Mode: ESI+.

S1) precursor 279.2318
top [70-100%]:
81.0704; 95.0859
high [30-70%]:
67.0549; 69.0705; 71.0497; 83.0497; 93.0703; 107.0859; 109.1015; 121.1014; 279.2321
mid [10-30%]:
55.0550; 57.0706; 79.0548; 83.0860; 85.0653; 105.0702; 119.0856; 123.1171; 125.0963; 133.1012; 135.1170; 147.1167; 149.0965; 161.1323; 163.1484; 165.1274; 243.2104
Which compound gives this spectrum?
The ion is C18H31O2+. Eluted at 456 s.

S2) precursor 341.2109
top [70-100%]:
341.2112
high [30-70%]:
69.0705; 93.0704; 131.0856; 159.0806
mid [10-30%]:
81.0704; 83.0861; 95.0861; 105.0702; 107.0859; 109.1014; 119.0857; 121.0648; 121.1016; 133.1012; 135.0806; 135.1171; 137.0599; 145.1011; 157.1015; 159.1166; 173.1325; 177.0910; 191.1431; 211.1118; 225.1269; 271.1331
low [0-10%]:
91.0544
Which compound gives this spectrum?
The ion is C22H29O3+. Eluted at 457 s.

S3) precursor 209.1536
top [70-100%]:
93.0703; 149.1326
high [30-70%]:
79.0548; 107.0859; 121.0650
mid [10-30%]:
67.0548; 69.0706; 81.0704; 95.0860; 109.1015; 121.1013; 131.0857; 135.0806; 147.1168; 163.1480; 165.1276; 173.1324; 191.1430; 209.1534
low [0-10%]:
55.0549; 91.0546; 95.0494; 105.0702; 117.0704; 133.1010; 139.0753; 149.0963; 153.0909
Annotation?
The ion is C13H21O2+. Eluted at 459 s.

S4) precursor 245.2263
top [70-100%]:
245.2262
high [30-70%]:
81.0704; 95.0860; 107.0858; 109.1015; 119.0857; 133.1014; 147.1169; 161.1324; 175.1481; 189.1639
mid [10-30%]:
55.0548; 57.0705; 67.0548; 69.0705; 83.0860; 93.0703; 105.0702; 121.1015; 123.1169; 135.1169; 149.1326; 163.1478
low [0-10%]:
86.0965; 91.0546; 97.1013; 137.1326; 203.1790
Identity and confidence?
The ion is best explained as C18H29+. Eluted at 461 s.

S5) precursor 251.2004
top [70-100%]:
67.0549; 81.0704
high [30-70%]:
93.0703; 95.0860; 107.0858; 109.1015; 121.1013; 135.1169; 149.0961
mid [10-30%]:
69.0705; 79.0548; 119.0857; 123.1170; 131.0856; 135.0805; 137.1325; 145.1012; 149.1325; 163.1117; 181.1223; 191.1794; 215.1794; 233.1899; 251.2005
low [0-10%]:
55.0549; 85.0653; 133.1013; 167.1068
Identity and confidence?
The ion is C16H27O2+. Class: Fatty Acyls. Eluted at 461 s.

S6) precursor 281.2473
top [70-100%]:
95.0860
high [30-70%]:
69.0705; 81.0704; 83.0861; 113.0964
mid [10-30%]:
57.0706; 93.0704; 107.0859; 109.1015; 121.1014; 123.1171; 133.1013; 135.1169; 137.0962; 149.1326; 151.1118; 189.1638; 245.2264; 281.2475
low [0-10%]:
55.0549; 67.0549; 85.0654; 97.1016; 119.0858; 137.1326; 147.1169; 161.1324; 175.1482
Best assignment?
The ion is C18H33O2+. Eluted at 462 s.

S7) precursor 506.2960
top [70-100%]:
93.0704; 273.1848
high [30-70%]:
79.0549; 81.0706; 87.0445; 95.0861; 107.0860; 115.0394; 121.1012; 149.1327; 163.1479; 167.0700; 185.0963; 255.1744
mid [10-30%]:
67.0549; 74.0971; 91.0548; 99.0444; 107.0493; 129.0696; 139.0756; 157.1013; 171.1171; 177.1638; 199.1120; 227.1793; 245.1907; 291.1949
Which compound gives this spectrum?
The ion is C24H44NO10+. This ion alone may not settle the call. Eluted at 462 s.

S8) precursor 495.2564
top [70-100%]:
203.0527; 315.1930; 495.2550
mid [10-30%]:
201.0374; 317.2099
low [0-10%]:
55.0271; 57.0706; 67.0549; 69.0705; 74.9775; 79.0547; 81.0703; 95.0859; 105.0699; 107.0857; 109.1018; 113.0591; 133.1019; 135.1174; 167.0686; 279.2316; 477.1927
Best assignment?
Ion C24H40NaO9+, likely [M+Na]+ of C24H40O9; structure open. Eluted at 462 s.

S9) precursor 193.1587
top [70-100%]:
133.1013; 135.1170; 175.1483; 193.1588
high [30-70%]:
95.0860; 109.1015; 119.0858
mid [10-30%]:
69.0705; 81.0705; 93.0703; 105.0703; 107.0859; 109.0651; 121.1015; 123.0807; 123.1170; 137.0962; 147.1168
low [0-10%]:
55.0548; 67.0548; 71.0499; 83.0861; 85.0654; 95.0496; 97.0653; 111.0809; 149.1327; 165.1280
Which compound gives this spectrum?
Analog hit: 12-Hydroxy lauric acid | O=C(O)CCCCCCCCCCCO | [M+H-2H2O]+ | delta +12.0000 | +C. (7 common, 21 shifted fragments) Ion formula C13H21O+. The scaffold is a hypothesis. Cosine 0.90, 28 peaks. Eluted at 462 s.

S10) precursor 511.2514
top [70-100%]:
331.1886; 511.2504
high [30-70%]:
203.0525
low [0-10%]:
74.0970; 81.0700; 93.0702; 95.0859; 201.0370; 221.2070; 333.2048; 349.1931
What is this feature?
Ion C24H40NaO10+, likely [M+Na]+ of C24H40O10; structure open. Eluted at 462 s.

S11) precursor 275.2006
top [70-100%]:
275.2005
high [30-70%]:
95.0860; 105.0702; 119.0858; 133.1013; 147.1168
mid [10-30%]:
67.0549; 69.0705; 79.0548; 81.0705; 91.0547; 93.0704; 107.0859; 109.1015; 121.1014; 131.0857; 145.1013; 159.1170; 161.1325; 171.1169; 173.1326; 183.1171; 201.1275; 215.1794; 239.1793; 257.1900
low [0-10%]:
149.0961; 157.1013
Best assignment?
The ion is C18H27O2+. Class: Fatty Acyls. Eluted at 463 s.

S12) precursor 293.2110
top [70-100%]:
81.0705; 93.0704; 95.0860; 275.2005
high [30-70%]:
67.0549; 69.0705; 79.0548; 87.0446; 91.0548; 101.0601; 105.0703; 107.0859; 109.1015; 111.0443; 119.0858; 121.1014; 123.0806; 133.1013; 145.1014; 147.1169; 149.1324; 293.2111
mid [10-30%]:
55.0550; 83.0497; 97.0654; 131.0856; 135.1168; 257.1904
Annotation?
The ion is C18H29O3+. Class: Fatty Acyls. Eluted at 463 s.

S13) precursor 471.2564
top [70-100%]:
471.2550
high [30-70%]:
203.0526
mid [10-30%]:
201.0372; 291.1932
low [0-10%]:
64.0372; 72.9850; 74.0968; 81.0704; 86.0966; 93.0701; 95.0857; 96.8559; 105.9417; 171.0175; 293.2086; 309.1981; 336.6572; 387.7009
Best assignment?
Ion C22H40NaO9+, likely [M+Na]+ of C22H40O9; structure open. Eluted at 464 s.

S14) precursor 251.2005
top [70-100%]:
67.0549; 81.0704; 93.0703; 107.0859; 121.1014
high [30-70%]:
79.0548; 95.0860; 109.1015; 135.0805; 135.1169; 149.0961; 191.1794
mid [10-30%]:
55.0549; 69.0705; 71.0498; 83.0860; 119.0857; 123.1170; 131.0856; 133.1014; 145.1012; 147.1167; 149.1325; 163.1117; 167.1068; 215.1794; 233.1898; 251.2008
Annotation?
The ion is C16H27O2+. Eluted at 466 s.

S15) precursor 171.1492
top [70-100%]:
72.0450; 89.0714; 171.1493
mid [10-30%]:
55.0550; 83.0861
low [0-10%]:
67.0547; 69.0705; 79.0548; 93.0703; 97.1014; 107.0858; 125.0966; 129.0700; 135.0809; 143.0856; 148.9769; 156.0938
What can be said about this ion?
Ion C9H19N2O+, likely [M+H]+ of C9H18N2O; structure open. Eluted at 467 s.
Chance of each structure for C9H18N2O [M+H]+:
- 0.49 3-Cyclohexyl-1,1-dimethylurea, CN(C)C(=O)NC1CCCCC1
- 0.51 none of these

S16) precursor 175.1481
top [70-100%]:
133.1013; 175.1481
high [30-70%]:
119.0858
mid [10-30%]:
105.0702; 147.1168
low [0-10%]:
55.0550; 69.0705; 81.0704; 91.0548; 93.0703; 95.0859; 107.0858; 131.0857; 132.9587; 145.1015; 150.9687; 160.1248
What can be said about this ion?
The ion is C13H19+. Eluted at 467 s.

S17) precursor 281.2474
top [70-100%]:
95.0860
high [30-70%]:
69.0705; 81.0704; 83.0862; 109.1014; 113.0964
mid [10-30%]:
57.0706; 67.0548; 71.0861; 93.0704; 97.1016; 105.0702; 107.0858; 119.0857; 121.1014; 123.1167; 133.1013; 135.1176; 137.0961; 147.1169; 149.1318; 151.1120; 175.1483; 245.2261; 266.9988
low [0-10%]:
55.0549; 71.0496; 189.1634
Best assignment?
The ion is C18H33O2+. Eluted at 467 s.

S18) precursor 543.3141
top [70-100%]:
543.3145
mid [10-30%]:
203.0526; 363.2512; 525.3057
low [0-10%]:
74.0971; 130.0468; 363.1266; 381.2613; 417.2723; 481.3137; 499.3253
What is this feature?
Ion C26H48NaO10+, likely [M+Na]+ of C26H48O10; structure open. Eluted at 467 s.

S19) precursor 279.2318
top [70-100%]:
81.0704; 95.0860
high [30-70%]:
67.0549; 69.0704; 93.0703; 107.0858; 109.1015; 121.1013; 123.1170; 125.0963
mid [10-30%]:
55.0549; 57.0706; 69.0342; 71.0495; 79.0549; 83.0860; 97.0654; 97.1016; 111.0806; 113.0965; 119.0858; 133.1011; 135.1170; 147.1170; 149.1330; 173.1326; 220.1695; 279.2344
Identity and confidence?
The ion is C18H31O2+. Eluted at 468 s.

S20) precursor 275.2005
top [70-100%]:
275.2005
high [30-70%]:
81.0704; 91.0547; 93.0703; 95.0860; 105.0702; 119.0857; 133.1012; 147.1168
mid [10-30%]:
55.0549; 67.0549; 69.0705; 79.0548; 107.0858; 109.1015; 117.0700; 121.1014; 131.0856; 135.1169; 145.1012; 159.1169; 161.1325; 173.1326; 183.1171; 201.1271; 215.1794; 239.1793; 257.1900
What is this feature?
The ion is C18H27O2+. Eluted at 468 s.

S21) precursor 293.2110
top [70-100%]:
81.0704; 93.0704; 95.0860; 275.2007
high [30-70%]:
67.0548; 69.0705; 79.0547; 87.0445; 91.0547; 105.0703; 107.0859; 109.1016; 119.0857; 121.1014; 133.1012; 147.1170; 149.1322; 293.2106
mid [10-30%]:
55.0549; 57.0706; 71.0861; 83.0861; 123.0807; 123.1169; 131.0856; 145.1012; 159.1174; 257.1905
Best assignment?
The ion is C18H29O3+. Eluted at 469 s.

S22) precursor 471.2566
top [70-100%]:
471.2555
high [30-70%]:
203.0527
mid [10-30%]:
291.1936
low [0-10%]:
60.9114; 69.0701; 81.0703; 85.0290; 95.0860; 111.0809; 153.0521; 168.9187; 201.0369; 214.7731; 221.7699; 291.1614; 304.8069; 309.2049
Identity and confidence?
Ion C22H40NaO9+, likely [M+Na]+ of C22H40O9; structure open. Eluted at 469 s.

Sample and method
Source: Chlorogloeopsis fritschii PCC 6912
Acquired on: Q Exactive HF
Study design: Twenty cyanobacterial strains were grown in shaking flasks to build reference metabolomes for microbeMASST. Supernatants were extracted by solid phase extraction and cell pellets with 80% methanol, so each strain is measured in two extract types.
Run details: setting: shaking flask culture; extract: solid phase extraction; material: culture supernatant
Title: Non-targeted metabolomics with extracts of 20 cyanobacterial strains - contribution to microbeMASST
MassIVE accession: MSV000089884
